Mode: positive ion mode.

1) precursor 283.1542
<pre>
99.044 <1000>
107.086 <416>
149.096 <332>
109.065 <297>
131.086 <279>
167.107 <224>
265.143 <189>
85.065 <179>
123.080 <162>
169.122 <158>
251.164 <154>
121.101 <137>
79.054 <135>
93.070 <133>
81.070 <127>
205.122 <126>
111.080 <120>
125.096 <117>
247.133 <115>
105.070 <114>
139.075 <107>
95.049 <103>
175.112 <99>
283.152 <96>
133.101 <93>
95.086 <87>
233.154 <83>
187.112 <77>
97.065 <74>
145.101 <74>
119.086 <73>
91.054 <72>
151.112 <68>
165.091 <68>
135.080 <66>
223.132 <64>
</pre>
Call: Fragment formulas: 107.086 C8H11+, 99.044 C5H7O2+. Ion formula C15H23O5+; adduct and structure open. Observed at 6.4 min.

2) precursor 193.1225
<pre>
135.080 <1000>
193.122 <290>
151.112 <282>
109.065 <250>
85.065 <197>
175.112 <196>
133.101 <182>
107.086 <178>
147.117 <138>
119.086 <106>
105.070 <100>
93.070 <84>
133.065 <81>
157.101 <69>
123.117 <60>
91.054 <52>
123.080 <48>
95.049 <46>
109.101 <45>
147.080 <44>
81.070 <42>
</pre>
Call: Assigned ions: 175.112 C12H15O+, 151.112 C10H15O+, 147.117 C11H15+, 109.065 C7H9O+, 107.086 C8H11+, 85.065 C5H9O+. Ion formula C12H17O2+; adduct and structure open. Observed at 6.4 min.

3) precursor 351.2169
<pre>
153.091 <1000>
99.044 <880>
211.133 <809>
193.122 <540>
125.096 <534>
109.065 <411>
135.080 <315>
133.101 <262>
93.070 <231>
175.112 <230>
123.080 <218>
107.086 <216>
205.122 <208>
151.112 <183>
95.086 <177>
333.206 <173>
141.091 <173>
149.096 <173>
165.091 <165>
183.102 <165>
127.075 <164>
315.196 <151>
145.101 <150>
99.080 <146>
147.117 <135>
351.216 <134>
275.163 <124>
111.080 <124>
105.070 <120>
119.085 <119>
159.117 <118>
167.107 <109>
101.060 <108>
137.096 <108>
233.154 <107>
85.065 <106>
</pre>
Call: Assigned ions: 153.091 C9H13O2+, 99.044 C5H7O2+. Ion formula C20H31O5+; adduct and structure open. Observed at 6.4 min.

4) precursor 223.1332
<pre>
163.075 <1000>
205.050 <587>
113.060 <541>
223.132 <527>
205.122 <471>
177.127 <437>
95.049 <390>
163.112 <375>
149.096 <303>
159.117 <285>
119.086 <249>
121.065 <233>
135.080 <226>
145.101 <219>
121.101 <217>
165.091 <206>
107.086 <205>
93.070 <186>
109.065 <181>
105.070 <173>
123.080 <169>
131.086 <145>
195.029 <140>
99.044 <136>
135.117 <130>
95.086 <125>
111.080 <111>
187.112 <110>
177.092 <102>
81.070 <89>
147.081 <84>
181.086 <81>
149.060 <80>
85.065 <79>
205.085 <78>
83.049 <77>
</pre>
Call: Fragments: 205.122 C13H17O2+, 177.127 C12H17O+, 163.075 C10H11O2+, 113.060 C6H9O2+. Ion formula C13H19O3+; adduct and structure open. Observed at 6.5 min.

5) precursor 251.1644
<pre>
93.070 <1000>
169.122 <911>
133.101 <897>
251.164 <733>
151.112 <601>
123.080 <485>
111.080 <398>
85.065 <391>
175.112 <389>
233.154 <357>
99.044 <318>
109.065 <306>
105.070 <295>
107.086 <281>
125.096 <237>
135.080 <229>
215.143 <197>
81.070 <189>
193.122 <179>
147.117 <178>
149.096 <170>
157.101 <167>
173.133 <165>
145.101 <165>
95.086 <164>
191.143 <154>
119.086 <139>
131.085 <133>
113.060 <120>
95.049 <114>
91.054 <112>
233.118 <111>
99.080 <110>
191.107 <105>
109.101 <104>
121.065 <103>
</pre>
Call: Fragment formulas: 169.122 C10H17O2+, 151.112 C10H15O+, 93.070 C7H9+. Ion formula C15H23O3+; adduct and structure open. Observed at 6.5 min.

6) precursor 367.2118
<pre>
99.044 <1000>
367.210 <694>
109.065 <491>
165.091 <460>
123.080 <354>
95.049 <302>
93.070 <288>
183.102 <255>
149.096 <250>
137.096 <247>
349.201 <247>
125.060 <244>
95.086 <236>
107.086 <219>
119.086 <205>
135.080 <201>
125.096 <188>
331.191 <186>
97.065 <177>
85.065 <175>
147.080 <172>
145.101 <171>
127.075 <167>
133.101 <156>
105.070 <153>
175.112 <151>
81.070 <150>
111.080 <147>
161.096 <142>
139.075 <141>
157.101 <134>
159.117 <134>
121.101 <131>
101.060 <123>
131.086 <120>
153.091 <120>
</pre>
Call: Fragments: 109.065 C7H9O+, 99.044 C5H7O2+. Best ion formula, uncertain: C20H31O6+. Observed at 6.5 min.

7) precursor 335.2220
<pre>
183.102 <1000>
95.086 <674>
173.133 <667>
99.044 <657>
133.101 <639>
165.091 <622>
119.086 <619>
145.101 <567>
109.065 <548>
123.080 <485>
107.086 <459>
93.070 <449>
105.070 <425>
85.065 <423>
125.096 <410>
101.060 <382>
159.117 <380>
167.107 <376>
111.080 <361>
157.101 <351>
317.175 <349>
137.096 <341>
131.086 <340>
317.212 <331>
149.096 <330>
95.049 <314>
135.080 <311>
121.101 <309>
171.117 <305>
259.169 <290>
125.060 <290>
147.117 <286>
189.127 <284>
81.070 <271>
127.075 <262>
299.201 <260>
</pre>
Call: Assigned ions: 183.102 C10H15O3+, 173.133 C13H17+, 95.086 C7H11+. Ion formula C20H31O4+; adduct and structure open. Observed at 6.5 min.

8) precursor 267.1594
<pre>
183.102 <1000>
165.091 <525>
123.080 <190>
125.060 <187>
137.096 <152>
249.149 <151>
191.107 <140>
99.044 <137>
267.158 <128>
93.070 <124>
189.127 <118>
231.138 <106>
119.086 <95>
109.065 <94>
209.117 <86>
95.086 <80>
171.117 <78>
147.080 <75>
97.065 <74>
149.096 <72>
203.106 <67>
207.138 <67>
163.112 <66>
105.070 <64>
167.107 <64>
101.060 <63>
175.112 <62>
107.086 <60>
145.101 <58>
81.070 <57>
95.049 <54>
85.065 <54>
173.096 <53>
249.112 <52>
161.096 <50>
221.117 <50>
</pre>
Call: Main product ions: 183.102 C10H15O3+, 165.091 C10H13O2+, 125.060 C7H9O2+. Ion formula C15H23O4+; adduct and structure open. Observed at 6.5 min.

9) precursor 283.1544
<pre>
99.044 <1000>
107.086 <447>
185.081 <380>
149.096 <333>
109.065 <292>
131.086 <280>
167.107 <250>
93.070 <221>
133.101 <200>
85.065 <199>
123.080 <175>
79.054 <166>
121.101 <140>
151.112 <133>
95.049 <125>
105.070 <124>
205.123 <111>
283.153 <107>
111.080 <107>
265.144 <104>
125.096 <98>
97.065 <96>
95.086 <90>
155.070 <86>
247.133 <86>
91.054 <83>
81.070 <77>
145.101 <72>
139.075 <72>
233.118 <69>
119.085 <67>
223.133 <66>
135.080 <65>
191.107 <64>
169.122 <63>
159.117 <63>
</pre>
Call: Assigned ions: 107.086 C8H11+, 99.044 C5H7O2+. Ion formula C15H23O5+; adduct and structure open. Observed at 6.5 min.

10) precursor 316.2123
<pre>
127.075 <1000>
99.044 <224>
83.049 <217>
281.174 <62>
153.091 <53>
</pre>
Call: Peaks explained: 281.174 C16H25O4+, 127.075 C7H11O2+, 99.044 C5H7O2+, 83.049 C5H7O+. C16H30NO5+; most likely C16H26O5 as [M+NH4]+. No structure assigned. Observed at 6.5 min.

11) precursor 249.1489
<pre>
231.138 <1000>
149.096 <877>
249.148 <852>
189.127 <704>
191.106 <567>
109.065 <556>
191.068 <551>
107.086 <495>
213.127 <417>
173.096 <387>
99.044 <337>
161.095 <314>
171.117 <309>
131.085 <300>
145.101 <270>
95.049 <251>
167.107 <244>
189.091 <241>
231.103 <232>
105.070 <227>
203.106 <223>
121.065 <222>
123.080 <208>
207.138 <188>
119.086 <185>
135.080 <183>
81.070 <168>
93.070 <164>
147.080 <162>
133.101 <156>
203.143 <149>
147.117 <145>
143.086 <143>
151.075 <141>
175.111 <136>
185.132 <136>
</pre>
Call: Main product ions: 231.138 C15H19O2+, 191.106 C12H15O2+, 189.127 C13H17O+, 109.065 C7H9O+. Ion formula C15H21O3+; adduct and structure open. Observed at 6.5 min.

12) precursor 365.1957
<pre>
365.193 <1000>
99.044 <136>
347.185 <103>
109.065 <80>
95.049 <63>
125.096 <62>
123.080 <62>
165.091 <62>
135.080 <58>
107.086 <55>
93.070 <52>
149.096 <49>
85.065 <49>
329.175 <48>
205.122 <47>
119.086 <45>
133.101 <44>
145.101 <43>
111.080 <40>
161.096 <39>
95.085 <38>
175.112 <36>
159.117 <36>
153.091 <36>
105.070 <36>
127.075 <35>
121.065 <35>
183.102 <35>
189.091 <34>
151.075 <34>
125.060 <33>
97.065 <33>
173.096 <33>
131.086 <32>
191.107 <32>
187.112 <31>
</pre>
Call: Unassigned. Observed at 6.5 min.

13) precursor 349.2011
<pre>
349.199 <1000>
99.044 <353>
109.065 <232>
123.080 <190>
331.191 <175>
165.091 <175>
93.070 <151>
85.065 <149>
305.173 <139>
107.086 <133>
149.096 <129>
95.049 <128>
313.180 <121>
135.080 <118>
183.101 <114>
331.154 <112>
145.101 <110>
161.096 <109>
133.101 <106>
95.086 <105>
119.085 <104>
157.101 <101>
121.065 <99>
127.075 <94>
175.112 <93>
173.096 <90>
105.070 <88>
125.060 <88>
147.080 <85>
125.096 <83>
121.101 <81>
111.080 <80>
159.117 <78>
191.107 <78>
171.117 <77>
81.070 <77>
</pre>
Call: Ion formula C20H29O5+; adduct and structure open. Observed at 6.5 min.

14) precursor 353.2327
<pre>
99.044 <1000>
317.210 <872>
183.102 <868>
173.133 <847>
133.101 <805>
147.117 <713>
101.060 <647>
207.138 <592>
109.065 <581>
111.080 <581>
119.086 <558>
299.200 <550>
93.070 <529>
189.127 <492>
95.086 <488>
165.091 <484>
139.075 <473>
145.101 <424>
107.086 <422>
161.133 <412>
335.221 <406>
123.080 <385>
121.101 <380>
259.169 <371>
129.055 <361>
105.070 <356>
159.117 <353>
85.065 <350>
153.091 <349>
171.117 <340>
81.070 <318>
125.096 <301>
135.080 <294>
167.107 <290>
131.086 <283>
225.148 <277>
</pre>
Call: Peaks explained: 317.210 C20H29O3+, 183.102 C10H15O3+, 173.133 C13H17+, 99.044 C5H7O2+. C20H33O5+; most likely C20H32O5 as [M+H]+. No structure assigned. Observed at 6.5 min.

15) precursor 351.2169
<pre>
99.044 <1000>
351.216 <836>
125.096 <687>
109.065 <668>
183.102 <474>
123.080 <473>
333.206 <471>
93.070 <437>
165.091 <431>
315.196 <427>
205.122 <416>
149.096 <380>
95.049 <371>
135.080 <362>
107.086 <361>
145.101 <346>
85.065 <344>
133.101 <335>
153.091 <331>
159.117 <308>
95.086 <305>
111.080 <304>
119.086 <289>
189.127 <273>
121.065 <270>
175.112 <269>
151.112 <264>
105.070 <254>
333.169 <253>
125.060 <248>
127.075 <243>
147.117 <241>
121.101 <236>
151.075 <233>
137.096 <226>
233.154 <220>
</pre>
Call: Fragment formulas: 333.206 C20H29O4+, 183.102 C10H15O3+, 165.091 C10H13O2+, 109.065 C7H9O+, 99.044 C5H7O2+, 93.070 C7H9+. Ion formula C20H31O5+; adduct and structure open. Observed at 6.5 min.

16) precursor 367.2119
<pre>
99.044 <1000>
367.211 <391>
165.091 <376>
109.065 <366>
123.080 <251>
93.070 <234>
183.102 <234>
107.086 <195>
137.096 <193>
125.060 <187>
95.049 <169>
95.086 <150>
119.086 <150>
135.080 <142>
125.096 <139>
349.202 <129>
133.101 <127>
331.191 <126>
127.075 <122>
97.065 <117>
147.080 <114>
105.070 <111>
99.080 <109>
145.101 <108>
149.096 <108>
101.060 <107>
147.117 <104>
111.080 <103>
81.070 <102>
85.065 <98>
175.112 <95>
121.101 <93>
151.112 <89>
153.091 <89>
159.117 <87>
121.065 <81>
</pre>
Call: Best ion formula, uncertain: C20H31O6+. Observed at 6.6 min.

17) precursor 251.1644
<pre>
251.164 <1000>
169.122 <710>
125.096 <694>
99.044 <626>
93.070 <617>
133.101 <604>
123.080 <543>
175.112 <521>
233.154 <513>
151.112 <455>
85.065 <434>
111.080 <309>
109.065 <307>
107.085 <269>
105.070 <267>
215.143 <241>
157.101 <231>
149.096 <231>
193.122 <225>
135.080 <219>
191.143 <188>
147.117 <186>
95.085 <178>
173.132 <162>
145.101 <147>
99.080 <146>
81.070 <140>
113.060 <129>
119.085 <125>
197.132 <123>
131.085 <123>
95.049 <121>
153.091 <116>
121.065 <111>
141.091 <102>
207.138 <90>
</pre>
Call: Fragment formulas: 169.122 C10H17O2+, 99.044 C5H7O2+, 93.070 C7H9+. Ion formula C15H23O3+; adduct and structure open. Observed at 6.6 min.

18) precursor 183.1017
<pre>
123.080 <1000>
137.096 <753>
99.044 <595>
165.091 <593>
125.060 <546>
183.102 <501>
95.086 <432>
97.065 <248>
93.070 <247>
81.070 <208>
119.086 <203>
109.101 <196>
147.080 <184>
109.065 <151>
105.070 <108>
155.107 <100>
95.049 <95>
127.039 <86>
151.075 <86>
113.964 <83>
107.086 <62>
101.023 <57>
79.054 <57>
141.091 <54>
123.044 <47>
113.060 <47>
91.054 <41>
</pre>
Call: Fragment formulas: 165.091 C10H13O2+, 137.096 C9H13O+, 99.044 C5H7O2+. Ion formula C10H15O3+; adduct and structure open. Observed at 6.6 min.

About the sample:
Source given for the study: environmental samples
Instrument: Q Exactive
Preparation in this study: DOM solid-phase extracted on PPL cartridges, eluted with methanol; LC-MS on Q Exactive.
Sample metadata: setting: water depth 10 m; material: seawater dissolved organic matter (PPL extract); extract: PPL solid-phase extraction, methanol
Title: DOM - Patagonia Fjord
Accession: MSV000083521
